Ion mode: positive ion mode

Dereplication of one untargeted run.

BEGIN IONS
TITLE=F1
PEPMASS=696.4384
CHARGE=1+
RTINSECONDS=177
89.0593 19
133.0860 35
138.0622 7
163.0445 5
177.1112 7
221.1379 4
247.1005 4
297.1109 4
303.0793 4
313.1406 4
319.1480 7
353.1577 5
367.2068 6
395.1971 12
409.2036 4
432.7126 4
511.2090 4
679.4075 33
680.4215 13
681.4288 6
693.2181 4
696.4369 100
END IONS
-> C30H62O16, seen as [M+NH4]+; assigned to HO-PEG15-OH, OCCOCCOCCOCCOCCOCCOCCOCCOCCOCCOCCOCCOCCOCCOCCO.
Chance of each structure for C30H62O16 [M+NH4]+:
  HO-PEG15-OH, OCCOCCOCCOCCOCCOCCOCCOCCOCCOCCOCCOCCOCCOCCOCCO: 100%
  none of these: 0%
Peaks:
  89.0593: C4H9O2+
  133.0860: C6H13O3+
  221.1379: C10H21O5+
  297.1109: C18H17O4+
  319.1480: C25H19+
  353.1577: C18H25O7+
  679.4075: C30H63O16+ (loss of NH3)
  696.4369: precursor

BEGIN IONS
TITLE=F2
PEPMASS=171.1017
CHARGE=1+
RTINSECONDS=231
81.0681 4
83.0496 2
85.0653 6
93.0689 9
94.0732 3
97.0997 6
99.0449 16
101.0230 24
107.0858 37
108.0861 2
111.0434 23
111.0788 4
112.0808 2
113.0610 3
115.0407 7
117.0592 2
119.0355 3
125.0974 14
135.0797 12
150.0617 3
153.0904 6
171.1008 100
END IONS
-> Likely formula C9H14O3 ([M+H]+, ion C9H15O3+).
Peaks:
  83.0496: C5H7O+ (loss of C4H8O2)
  85.0653: C5H9O+ (loss of C4H6O2)
  93.0689: C7H9+ (loss of C2H6O3)
  101.0230: C4H5O3+ (loss of C5H10)
  107.0858: C8H11+ (loss of CH2O2 + H2O)
  111.0434: C6H7O2+ (loss of C3H8O)
  135.0797: C9H11O+ (loss of 2 H2O)
  153.0904: C9H13O2+ (loss of H2O)
  171.1008: precursor

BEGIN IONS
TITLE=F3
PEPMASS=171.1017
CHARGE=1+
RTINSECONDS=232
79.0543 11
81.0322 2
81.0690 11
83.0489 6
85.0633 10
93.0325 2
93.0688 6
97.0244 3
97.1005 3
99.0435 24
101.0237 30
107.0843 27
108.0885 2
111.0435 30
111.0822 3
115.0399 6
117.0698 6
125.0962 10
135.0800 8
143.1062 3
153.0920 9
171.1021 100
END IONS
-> Likely formula C9H14O3 ([M+H]+, ion C9H15O3+).
Peaks:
  79.0543: C6H7+ (loss of C3H8O3)
  81.0690: C6H9+ (loss of C3H6O3)
  83.0489: C5H7O+ (loss of C4H8O2)
  93.0325: C6H5O+ (loss of C3H10O2)
  93.0688: C7H9+ (loss of C2H6O3)
  97.1005: C7H13+ (loss of C2H2O3)
  99.0435: C5H7O2+ (loss of C4H8O)
  101.0237: C4H5O3+ (loss of C5H10)
  111.0435: C6H7O2+ (loss of C3H8O)
  117.0698: C9H9+ (loss of 3 H2O)
  125.0962: C8H13O+ (loss of CH2O2)
  135.0800: C9H11O+ (loss of 2 H2O)
  143.1062: C8H15O2+ (loss of CO)
  171.1021: precursor
